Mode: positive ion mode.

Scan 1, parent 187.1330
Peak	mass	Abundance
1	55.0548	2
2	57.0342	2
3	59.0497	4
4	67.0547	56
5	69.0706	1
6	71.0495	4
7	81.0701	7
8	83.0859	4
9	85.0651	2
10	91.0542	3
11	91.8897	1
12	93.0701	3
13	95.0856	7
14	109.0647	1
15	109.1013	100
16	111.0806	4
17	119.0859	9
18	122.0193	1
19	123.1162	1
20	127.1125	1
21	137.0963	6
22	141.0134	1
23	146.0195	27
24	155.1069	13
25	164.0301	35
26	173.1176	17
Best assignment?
Likely formula C10H18O3 ([M+H]+, ion C10H19O3+). Confidence 0.97. Elutes at 10.6 min.
Peaks:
173.1176 C9H17O3+
155.1069 C9H15O2+
137.0963 C9H13O+
119.0859 C9H11+
109.1013 C8H13+
95.0856 C7H11+
83.0859 C6H11+
81.0701 C6H9+
71.0495 C4H7O+
67.0547 C5H7+
Ranked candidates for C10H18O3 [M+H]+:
33% Methyl 9-oxononanoate, COC(=O)CCCCCCCC=O
67% other

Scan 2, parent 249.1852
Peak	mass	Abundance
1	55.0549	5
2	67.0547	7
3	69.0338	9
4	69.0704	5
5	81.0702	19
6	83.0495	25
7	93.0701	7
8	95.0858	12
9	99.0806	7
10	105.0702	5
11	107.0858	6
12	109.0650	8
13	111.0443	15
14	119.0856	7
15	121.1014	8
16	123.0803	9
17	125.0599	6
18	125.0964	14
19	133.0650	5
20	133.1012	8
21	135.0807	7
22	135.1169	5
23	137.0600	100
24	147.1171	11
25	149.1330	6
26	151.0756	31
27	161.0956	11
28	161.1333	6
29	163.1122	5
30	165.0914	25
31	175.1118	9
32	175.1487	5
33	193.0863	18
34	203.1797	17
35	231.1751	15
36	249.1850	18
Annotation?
The ion is C16H25O2+. Confidence 1.00. Elutes at 10.5 min.
Peaks:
249.1850 precursor
231.1751 C16H23O+
203.1797 C15H23+
175.1487 C13H19+
175.1118 C12H15O+
165.0914 C10H13O2+
163.1122 C11H15O+
161.1333 C12H17+
161.0956 C11H13O+
151.0756 C9H11O2+
149.1330 C11H17+
147.1171 C11H15+
137.0600 C8H9O2+
135.1169 C10H15+
135.0807 C9H11O+
133.1012 C10H13+
133.0650 C9H9O+
125.0964 C8H13O+
125.0599 C7H9O2+
123.0803 C8H11O+
121.1014 C9H13+
119.0856 C9H11+
111.0443 C6H7O2+
109.0650 C7H9O+
107.0858 C8H11+
105.0702 C8H9+
99.0806 C6H11O+
95.0858 C7H11+
93.0701 C7H9+
83.0495 C5H7O+
81.0702 C6H9+
69.0704 C5H9+
69.0338 C4H5O+
67.0547 C5H7+
55.0549 C4H7+

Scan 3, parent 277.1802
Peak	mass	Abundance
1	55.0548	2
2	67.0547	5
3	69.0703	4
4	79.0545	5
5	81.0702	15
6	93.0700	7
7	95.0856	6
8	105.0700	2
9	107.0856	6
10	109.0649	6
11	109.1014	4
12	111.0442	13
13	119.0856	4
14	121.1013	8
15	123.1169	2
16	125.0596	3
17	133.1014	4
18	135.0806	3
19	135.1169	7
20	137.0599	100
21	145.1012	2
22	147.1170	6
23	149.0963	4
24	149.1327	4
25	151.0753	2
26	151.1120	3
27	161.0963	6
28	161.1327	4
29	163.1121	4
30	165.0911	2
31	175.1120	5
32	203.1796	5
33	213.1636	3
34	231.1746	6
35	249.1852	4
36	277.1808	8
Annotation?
The ion is C17H25O3+. Confidence 1.00. Elutes at 10.5 min.
Peaks:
277.1808 precursor
231.1746 C16H23O+
203.1796 C15H23+
175.1120 C12H15O+
161.1327 C12H17+
161.0963 C11H13O+
147.1170 C11H15+
137.0599 C8H9O2+
135.1169 C10H15+
133.1014 C10H13+
121.1013 C9H13+
111.0442 C6H7O2+
109.0649 C7H9O+
107.0856 C8H11+
95.0856 C7H11+
93.0700 C7H9+
81.0702 C6H9+
79.0545 C6H7+
67.0547 C5H7+

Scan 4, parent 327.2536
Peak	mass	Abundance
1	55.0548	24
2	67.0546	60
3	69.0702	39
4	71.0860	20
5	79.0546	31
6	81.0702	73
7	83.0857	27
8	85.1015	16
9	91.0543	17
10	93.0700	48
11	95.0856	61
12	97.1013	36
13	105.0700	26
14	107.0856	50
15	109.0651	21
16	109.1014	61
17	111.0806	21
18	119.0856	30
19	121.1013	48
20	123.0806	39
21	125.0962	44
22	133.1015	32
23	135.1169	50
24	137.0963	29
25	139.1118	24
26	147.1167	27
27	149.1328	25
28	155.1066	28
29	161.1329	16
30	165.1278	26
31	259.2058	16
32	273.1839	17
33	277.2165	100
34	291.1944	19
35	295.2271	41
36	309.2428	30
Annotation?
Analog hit: FA 18:1;O methyl ester | [M+H-H2O]+ | delta +31.9898 | +O2. That gives C19H35O4+. Treat the relationship as a lead only. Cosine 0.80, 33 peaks. Elutes at 10.6 min.
Peaks:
295.2271 C18H31O3+
277.2165 C18H29O2+
165.1278 C11H17O+
161.1329 C12H17+
155.1066 C9H15O2+
149.1328 C11H17+
147.1167 C11H15+
139.1118 C9H15O+
137.0963 C9H13O+
135.1169 C10H15+
133.1015 C10H13+
125.0962 C8H13O+
121.1013 C9H13+
119.0856 C9H11+
111.0806 C7H11O+
109.1014 C8H13+
107.0856 C8H11+
105.0700 C8H9+
97.1013 C7H13+
95.0856 C7H11+
93.0700 C7H9+
91.0543 C7H7+
85.1015 C6H13+
83.0857 C6H11+
81.0702 C6H9+
79.0546 C6H7+
71.0860 C5H11+
69.0702 C5H9+
67.0546 C5H7+
55.0548 C4H7+

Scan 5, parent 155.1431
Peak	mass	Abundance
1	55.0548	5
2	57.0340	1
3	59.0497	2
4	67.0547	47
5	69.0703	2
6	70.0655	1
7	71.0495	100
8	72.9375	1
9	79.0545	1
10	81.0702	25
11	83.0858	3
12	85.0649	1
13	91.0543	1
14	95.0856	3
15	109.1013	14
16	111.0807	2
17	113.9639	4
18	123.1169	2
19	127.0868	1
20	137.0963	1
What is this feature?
The ion is C10H19O+. Confidence 1.00. Elutes at 10.5 min.
Peaks:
109.1013 C8H13+
81.0702 C6H9+
71.0495 C4H7O+
67.0547 C5H7+
55.0548 C4H7+

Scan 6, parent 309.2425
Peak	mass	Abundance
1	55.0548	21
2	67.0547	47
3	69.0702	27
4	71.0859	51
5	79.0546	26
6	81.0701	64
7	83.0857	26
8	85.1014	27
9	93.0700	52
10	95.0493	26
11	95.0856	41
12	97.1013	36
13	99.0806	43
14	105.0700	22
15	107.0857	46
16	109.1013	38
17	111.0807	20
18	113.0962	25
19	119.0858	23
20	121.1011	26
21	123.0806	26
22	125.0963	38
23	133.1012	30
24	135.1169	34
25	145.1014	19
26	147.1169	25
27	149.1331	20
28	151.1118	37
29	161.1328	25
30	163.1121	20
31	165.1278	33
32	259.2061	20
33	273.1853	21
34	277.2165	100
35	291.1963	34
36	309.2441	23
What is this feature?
The ion is C19H33O3+. Confidence 1.00. Elutes at 10.6 min.
Peaks:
309.2441 precursor
277.2165 C18H29O2+
259.2061 C18H27O+
165.1278 C11H17O+
163.1121 C11H15O+
161.1328 C12H17+
151.1118 C10H15O+
149.1331 C11H17+
147.1169 C11H15+
145.1014 C11H13+
135.1169 C10H15+
133.1012 C10H13+
125.0963 C8H13O+
123.0806 C8H11O+
121.1011 C9H13+
119.0858 C9H11+
113.0962 C7H13O+
111.0807 C7H11O+
109.1013 C8H13+
107.0857 C8H11+
105.0700 C8H9+
99.0806 C6H11O+
97.1013 C7H13+
95.0856 C7H11+
95.0493 C6H7O+
93.0700 C7H9+
85.1014 C6H13+
83.0857 C6H11+
81.0701 C6H9+
79.0546 C6H7+
71.0859 C5H11+
69.0702 C5H9+
67.0547 C5H7+
55.0548 C4H7+

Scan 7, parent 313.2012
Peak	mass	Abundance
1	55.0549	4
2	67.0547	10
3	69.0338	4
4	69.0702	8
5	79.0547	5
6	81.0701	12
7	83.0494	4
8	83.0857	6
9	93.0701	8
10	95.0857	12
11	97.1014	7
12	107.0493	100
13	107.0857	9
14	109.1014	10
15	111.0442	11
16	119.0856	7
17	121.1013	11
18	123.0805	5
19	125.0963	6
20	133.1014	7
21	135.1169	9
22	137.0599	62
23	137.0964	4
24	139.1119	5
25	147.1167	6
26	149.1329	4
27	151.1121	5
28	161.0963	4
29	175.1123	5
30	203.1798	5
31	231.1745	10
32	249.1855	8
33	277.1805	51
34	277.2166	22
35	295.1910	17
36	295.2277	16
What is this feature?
Likely formula C17H28O5 ([M+H]+, ion C17H29O5+). Confidence 0.86. Elutes at 10.5 min.
Peaks:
295.1910 C17H27O4+
277.1805 C17H25O3+
249.1855 C16H25O2+
231.1745 C16H23O+
203.1798 C15H23+
161.0963 C11H13O+
151.1121 C10H15O+
147.1167 C11H15+
139.1119 C9H15O+
137.0964 C9H13O+
137.0599 C8H9O2+
135.1169 C10H15+
133.1014 C10H13+
125.0963 C8H13O+
123.0805 C8H11O+
121.1013 C9H13+
119.0856 C9H11+
111.0442 C6H7O2+
109.1014 C8H13+
107.0857 C8H11+
107.0493 C7H7O+
97.1014 C7H13+
95.0857 C7H11+
93.0701 C7H9+
83.0857 C6H11+
83.0494 C5H7O+
81.0701 C6H9+
79.0547 C6H7+
69.0702 C5H9+
69.0338 C4H5O+
67.0547 C5H7+
55.0549 C4H7+
Ranked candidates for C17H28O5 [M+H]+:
46% 11-(2-hydroxy-3,4-dimethyl-5-oxofuran-2-yl)undecanoic acid, CC1=C(C)C(O)(CCCCCCCCCCC(=O)O)OC1=O
54% other

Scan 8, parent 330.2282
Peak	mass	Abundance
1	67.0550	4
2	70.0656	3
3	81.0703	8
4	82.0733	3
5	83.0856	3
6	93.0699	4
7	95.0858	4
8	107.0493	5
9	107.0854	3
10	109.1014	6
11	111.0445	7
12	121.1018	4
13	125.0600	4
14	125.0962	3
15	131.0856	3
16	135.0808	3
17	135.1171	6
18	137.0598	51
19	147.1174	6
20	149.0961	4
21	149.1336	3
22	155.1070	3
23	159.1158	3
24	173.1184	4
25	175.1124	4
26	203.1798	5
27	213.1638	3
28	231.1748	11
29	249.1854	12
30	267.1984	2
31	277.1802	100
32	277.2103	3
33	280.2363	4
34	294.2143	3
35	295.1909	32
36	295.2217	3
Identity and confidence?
Likely formula C17H28O5 ([M+NH4]+, ion C17H32NO5+). Confidence 0.96. Elutes at 10.5 min.
Peaks:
295.1909 C17H27O4+
277.1802 C17H25O3+
249.1854 C16H25O2+
231.1748 C16H23O+
203.1798 C15H23+
149.0961 C10H13O+
147.1174 C11H15+
137.0598 C8H9O2+
135.1171 C10H15+
125.0600 C7H9O2+
121.1018 C9H13+
111.0445 C6H7O2+
109.1014 C8H13+
107.0493 C7H7O+
95.0858 C7H11+
93.0699 C7H9+
81.0703 C6H9+
67.0550 C5H7+
Ranked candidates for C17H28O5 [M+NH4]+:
41% 11-(2-hydroxy-3,4-dimethyl-5-oxofuran-2-yl)undecanoic acid, CC1=C(C)C(O)(CCCCCCCCCCC(=O)O)OC1=O
3% O=C(O)CCCCCCCCCCCCC1=CC(=O)OC1O (in silico)
56% other

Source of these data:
Source given for the study: 818|Bacteroides thetaiotaomicron
Mass spectrometer: Q Exactive
Study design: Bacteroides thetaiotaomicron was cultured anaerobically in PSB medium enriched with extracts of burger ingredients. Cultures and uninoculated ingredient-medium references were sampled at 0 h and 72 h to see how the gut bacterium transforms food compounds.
Extract: C18 SPE, methanol-water (1:1)
Time: 72 h
Method: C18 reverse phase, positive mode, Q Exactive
Medium: PSB
Treatment: Pickles extract
Title: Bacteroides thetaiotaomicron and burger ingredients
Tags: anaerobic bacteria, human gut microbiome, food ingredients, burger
